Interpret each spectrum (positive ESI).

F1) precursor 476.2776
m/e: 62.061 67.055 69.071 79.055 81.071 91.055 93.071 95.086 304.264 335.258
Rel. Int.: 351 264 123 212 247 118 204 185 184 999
annotation: [C2H8NO+] [C5H7+] [C5H9+] [C6H7+] [C6H9+] [C7H7+] [C7H9+] [C7H11+] [C20H34NO+] [C21H35O3+]
lysophosphatidylethanolamine; LPE 18:3; C23H42NO7P; [M+H]+. Energy setting: 27.5.

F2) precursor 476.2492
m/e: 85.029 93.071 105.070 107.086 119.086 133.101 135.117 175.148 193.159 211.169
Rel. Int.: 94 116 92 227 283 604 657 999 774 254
annotation: [C4H5O2+] [C7H9+] [C8H9+] [C8H11+] [C9H11+] [C10H13+] [C10H15+] [C13H19+] [C13H21O+] [C13H23O2+]
Likely formula C22H34O10 ([M+NH4]+, ion C22H38NO10+). Likely class: Prenol lipids. Confidence 0.96. Energy setting: 27.5.

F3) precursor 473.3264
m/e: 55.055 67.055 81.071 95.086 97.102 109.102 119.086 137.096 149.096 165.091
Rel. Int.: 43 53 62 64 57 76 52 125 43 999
annotation: [C4H7+] [C5H7+] [C6H9+] [C7H11+] [C7H13+] [C8H13+] [C9H11+] [C9H13O+] [C10H13O+] [C10H13O2+]
Composition C29H45O5+; not identified further. Likely class: Prenol lipids. Confidence 0.99. Energy setting: 27.5.

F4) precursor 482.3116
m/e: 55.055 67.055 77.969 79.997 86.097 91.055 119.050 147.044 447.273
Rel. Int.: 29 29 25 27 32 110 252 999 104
annotation: - - - - - [C7H7+] [C8H7O+] [C9H7O2+] -
Likely formula C26H40O7 ([M+NH4]+, ion C26H44NO7+). Confidence 0.96. Energy setting: 27.5.

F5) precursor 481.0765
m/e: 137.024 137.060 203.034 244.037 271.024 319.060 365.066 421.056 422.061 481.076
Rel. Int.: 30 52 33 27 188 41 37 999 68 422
Not annotated. Energy setting: 27.5.

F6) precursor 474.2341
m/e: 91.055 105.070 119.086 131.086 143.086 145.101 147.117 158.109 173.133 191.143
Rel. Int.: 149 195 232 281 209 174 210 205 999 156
annotation: [C7H7+] [C8H9+] [C9H11+] [C10H11+] [C11H11+] [C11H13+] [C11H15+] [C12H14+•] [C13H17+] [C13H19O+]
Likely formula C22H32O10 ([M+NH4]+, ion C22H36NO10+). Confidence 0.98. Energy setting: 27.5.

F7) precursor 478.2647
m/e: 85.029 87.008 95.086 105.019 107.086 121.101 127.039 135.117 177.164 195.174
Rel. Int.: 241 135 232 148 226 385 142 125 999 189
annotation: [C4H5O2+] [C3H3O3+] [C7H11+] [C3H5O4+] [C8H11+] [C9H13+] [C6H7O3+] [C10H15+] [C13H21+] [C13H23O+]
Likely formula C22H36O10 ([M+NH4]+, ion C22H40NO10+). Confidence 0.98. Energy setting: 27.5.

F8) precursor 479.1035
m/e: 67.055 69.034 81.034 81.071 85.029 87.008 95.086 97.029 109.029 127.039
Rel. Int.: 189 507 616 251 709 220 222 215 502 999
annotation: [C5H7+] [C4H5O+] [C5H5O+] [C6H9+] [C4H5O2+] [C3H3O3+] [C7H11+] [C5H5O2+] [C6H5O2+] [C6H7O3+]
Tentative composition C18H23O15+. Confidence 0.56. Energy setting: 27.5.

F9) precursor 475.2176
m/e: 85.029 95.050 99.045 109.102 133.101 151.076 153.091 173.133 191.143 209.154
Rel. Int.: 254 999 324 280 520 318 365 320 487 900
annotation: [C4H5O2+] [C6H7O+] [C5H7O2+] [C8H13+] [C10H13+] [C9H11O2+] [C9H13O2+] [C13H17+] [C13H19O+] [C13H21O2+]
Composition C22H35O11+; not identified further. Confidence 0.98. Energy setting: 27.5.

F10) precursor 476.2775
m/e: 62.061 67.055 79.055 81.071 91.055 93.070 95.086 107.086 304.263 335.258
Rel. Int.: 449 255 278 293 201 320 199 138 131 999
annotation: [C2H8NO+] [C5H7+] [C6H7+] [C6H9+] [C7H7+] [C7H9+] [C7H11+] [C8H11+] - -
LPE 18:3, C23H42NO7P, [M+H]+; lysophosphatidylethanolamine by its class-specific fragments. Energy setting: 27.5.

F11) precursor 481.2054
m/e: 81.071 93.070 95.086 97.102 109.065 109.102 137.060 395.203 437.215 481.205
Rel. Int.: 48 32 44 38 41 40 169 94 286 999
annotation: [C6H9+] [C7H9+] [C7H11+] [C7H13+] [C7H9O+] [C8H13+] [C8H9O2+] - [C21H34NaO8+ (loss of CO2)] [C22H34NaO10+ (precursor)]
Likely formula C22H34O10 ([M+Na]+, ion C22H34NaO10+). Confidence 0.95. Energy setting: 27.5.

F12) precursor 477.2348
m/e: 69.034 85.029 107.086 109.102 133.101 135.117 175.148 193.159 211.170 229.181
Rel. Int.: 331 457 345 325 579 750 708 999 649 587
annotation: - [C4H5O2+] [C8H11+] [C8H13+] [C10H13+] [C10H15+] [C13H19+] [C13H21O+] [C13H23O2+] -
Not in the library, but it fragments like a known compound (CC1=CC(=O)CC(C)(C)C1CCC(C)OC1OC(COC2OCC(O)C(O)C2O)C(O)C(O)C1O) offset by -28.0313 = -C2H4. Ion C22H37O11+, neutral C22H36O11. The scaffold is a hypothesis. Energy setting: 27.5.

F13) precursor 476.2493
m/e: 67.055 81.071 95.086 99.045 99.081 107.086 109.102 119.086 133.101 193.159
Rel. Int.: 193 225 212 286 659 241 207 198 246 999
annotation: [C5H7+] [C6H9+] [C7H11+] [C5H7O2+] [C6H11O+] [C8H11+] [C8H13+] [C9H11+] [C10H13+] [C13H21O+]
Likely formula C22H34O10 ([M+NH4]+, ion C22H38NO10+). Confidence 0.95. Energy setting: 27.5.

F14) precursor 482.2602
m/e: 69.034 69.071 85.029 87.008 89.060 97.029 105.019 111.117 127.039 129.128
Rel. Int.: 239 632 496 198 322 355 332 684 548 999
annotation: [C4H5O+] [C5H9+] [C4H5O2+] [C3H3O3+] [C4H9O2+] [C5H5O2+] [C3H5O4+] [C8H15+] [C6H7O3+] [C8H17O+]
Likely formula C21H36O11 ([M+NH4]+, ion C21H40NO11+). Likely class: Fatty Acyls. Confidence 0.97. Energy setting: 27.5.

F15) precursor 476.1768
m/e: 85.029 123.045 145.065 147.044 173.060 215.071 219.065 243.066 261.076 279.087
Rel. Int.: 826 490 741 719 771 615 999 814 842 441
annotation: [C4H5O2+] [C7H7O2+] [C10H9O+] [C9H7O2+] [C11H9O2+] [C13H11O3+] [C12H11O4+] [C14H11O4+] [C14H13O5+] [C14H15O6+]
Likely formula C20H26O12 ([M+NH4]+, ion C20H30NO12+). Confidence 0.97. Energy setting: 27.5.

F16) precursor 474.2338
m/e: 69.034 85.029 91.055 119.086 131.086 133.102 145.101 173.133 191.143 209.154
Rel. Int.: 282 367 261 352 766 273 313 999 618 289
annotation: [C4H5O+] [C4H5O2+] [C7H7+] [C9H11+] [C10H11+] [C10H13+] [C11H13+] [C13H17+] [C13H19O+] [C13H21O2+]
Likely formula C22H32O10 ([M+NH4]+, ion C22H36NO10+). Confidence 0.98. Energy setting: 27.5.

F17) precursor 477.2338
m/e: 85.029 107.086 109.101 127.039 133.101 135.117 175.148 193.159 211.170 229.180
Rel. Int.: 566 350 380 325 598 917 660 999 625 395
annotation: [C4H5O2+] [C8H11+] [C8H13+] - [C10H13+] [C10H15+] [C13H19+] [C13H21O+] [C13H23O2+] -
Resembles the [M+H]+ spectrum of a known compound (CC1=CC(=O)CC(C)(C)C1CCC(C)OC1OC(COC2OCC(O)C(O)C2O)C(O)C(O)C1O, m/z 505.2643); the precursor differs by -C2H4. Likely C22H36O11, observed as [M+H]+. The link is tentative. Energy setting: 27.5.

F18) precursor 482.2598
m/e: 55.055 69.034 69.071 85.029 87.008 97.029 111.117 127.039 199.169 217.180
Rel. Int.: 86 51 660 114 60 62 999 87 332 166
annotation: [C4H7+] [C4H5O+] [C5H9+] [C4H5O2+] [C3H3O3+] [C5H5O2+] [C8H15+] [C6H7O3+] [C12H23O2+] [C12H25O3+]
Likely formula C21H36O11 ([M+NH4]+, ion C21H40NO11+). Likely class: Fatty Acyls. Confidence 0.96. Energy setting: 27.5.

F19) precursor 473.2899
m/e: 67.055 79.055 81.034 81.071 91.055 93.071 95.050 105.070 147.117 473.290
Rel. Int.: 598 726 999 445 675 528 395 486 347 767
annotation: [C5H7+] [C6H7+] [C5H5O+] [C6H9+] [C7H7+] [C7H9+] [C6H7O+] [C8H9+] [C11H15+] [C28H41O6+ (precursor)]
Composition C28H41O6+; not identified further. Confidence 0.98. Energy setting: 27.5.

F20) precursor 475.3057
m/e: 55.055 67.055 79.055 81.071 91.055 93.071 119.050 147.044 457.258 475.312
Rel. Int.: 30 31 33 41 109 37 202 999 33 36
annotation: - - - [C6H9+] [C7H7+] - [C8H7O+] [C9H7O2+] - [C28H43O6+ (precursor)]
Composition C28H43O6+; not identified further. Confidence 1.00. Energy setting: 27.5.

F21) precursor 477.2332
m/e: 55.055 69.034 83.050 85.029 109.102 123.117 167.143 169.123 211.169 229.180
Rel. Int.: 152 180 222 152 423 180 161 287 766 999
annotation: [C4H7+] [C4H5O+] [C5H7O+] [C4H5O2+] [C8H13+] [C9H15+] [C11H19O+] [C10H17O2+] [C13H23O2+] [C13H25O3+]
Composition C22H37O11+; not identified further. Confidence 0.93. Energy setting: 27.5.

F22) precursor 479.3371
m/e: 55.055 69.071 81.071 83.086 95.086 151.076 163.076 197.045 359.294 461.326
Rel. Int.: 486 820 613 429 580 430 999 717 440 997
annotation: [C4H7+] [C5H9+] [C6H9+] [C6H11+] [C7H11+] [C9H11O2+] [C10H11O2+] [C9H9O5+] - -
Composition C28H47O6+; not identified further. Confidence 0.99. Energy setting: 27.5.

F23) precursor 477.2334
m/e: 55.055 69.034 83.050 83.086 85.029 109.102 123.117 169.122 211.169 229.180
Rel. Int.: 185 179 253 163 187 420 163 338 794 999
annotation: [C4H7+] [C4H5O+] [C5H7O+] [C6H11+] [C4H5O2+] [C8H13+] [C9H15+] [C10H17O2+] [C13H23O2+] [C13H25O3+]
Likely formula C22H36O11 ([M+H]+, ion C22H37O11+). Confidence 0.93. Energy setting: 27.5.

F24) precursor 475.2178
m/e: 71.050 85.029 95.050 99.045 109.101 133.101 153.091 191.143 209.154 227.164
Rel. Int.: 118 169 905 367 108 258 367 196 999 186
annotation: [C4H7O+] [C4H5O2+] [C6H7O+] [C5H7O2+] [C8H13+] [C10H13+] [C9H13O2+] [C13H19O+] [C13H21O2+] [C13H23O3+]
Composition C22H35O11+; not identified further. Confidence 0.98. Energy setting: 27.5.

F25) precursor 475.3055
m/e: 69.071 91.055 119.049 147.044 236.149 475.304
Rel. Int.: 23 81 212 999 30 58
annotation: - [C7H7+] [C8H7O+] [C9H7O2+] - [C28H43O6+ (precursor)]
Composition C28H43O6+; not identified further. Confidence 1.00. Energy setting: 27.5.

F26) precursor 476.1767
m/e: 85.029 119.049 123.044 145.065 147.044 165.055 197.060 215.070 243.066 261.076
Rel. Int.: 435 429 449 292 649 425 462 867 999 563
annotation: [C4H5O2+] [C8H7O+] [C7H7O2+] [C10H9O+] [C9H7O2+] [C9H9O3+] [C13H9O2+] [C13H11O3+] [C14H11O4+] [C14H13O5+]
Tentative composition C20H30NO12+. Confidence 0.59. Energy setting: 27.5.

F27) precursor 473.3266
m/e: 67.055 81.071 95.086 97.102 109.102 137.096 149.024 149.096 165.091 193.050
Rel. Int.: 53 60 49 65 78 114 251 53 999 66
annotation: [C5H7+] [C6H9+] [C7H11+] [C7H13+] [C8H13+] [C9H13O+] [C8H5O3+] [C10H13O+] [C10H13O2+] [C10H9O4+]
Composition C29H45O5+; not identified further. Confidence 0.99. Energy setting: 27.5.

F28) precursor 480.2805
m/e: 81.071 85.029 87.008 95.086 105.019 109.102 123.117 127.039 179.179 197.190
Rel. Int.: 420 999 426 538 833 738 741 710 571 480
annotation: [C6H9+] [C4H5O2+] [C3H3O3+] [C7H11+] [C3H5O4+] [C8H13+] [C9H15+] [C6H7O3+] [C13H23+] [C13H25O+]
Likely formula C22H38O10 ([M+NH4]+, ion C22H42NO10+). Confidence 0.98. Energy setting: 27.5.

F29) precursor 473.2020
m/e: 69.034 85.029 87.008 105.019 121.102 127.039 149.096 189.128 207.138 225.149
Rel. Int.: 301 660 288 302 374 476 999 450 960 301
annotation: [C4H5O+] [C4H5O2+] [C3H3O3+] [C3H5O4+] [C9H13+] [C6H7O3+] [C10H13O+] [C13H17O+] [C13H19O2+] [C13H21O3+]
Likely formula C22H32O11 ([M+H]+, ion C22H33O11+). Confidence 0.94. Energy setting: 27.5.

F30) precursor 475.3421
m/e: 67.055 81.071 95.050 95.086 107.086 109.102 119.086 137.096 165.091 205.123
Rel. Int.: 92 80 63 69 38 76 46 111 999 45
annotation: [C5H7+] [C6H9+] [C6H7O+] [C7H11+] - [C8H13+] [C9H11+] [C9H13O+] [C10H13O2+] [C13H17O2+]
Composition C29H47O5+; not identified further. Likely class: Prenol lipids. Confidence 0.99. Energy setting: 27.5.

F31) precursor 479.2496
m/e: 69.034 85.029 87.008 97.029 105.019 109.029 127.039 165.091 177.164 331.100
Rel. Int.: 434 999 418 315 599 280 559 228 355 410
annotation: [C4H5O+] [C4H5O2+] [C3H3O3+] [C5H5O2+] [C3H5O4+] [C6H5O2+] [C6H7O3+] [C10H13O2+] [C13H21+] -
Likely formula C22H38O11 ([M+H]+, ion C22H39O11+). Confidence 0.95. Energy setting: 27.5.

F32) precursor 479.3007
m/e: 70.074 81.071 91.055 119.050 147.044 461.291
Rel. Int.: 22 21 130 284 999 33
annotation: - - [C7H7+] [C8H7O+] [C9H7O2+] -
Composition C27H43O7+; not identified further. Confidence 1.00. Energy setting: 27.5.

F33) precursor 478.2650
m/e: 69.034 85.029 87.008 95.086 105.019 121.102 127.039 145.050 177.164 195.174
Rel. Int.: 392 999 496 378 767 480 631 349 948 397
annotation: [C4H5O+] [C4H5O2+] [C3H3O3+] [C7H11+] [C3H5O4+] [C9H13+] [C6H7O3+] [C6H9O4+] [C13H21+] [C13H23O+]
Likely formula C22H36O10 ([M+NH4]+, ion C22H40NO10+). Confidence 0.98. Energy setting: 27.5.

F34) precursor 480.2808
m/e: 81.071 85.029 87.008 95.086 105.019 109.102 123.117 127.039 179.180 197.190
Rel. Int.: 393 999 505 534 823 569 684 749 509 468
annotation: [C6H9+] [C4H5O2+] [C3H3O3+] [C7H11+] [C3H5O4+] [C8H13+] [C9H15+] [C6H7O3+] [C13H23+] [C13H25O+]
Likely formula C22H38O10 ([M+NH4]+, ion C22H42NO10+). Confidence 0.97. Energy setting: 27.5.

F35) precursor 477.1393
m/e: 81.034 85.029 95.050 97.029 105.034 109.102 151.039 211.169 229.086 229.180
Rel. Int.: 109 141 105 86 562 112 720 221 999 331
annotation: [C5H5O+] [C4H5O2+] [C6H7O+] [C5H5O2+] [C7H5O+] [C8H13+] [C8H7O3+] - [C14H13O3+] -
Likely formula C23H24O11 ([M+H]+, ion C23H25O11+). Confidence 0.96. Energy setting: 27.5.

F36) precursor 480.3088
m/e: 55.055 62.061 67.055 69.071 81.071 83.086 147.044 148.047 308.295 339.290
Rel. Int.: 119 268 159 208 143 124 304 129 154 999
annotation: [C4H7+] [C2H8NO+] [C5H7+] [C5H9+] [C6H9+] [C6H11+] [C9H7O2+] - [C20H38NO+] [C21H39O3+]
[M+H]+ of LPE 18:1, C23H46NO7P (rule-based lipid annotation). Energy setting: 27.5.

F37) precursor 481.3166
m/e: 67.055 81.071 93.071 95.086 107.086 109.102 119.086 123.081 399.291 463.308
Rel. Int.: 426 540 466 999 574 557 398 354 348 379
annotation: [C5H7+] [C6H9+] [C7H9+] [C7H11+] [C8H11+] [C8H13+] [C9H11+] [C8H11O+] [C26H39O3+ (loss of CH6O4)] [C27H43O6+ (loss of H2O)]
Formula only (level 4): ion C27H45O7+; adduct uncertain. Energy setting: 27.5.

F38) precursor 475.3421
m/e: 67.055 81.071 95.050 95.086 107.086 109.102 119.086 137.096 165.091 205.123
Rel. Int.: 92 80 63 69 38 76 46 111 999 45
annotation: [C5H7+] [C6H9+] [C6H7O+] [C7H11+] - [C8H13+] [C9H11+] [C9H13O+] [C10H13O2+] [C13H17O2+]
Composition C29H47O5+; not identified further. Likely class: Prenol lipids. Confidence 0.99. Energy setting: 27.5.

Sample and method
Species named by the depositors: Nephrolepis auriculata
Mass spectrometer: Q Exactive
Project: Reference metabolome of Nephrolepis auriculata, several tissues, redundant spectra removed
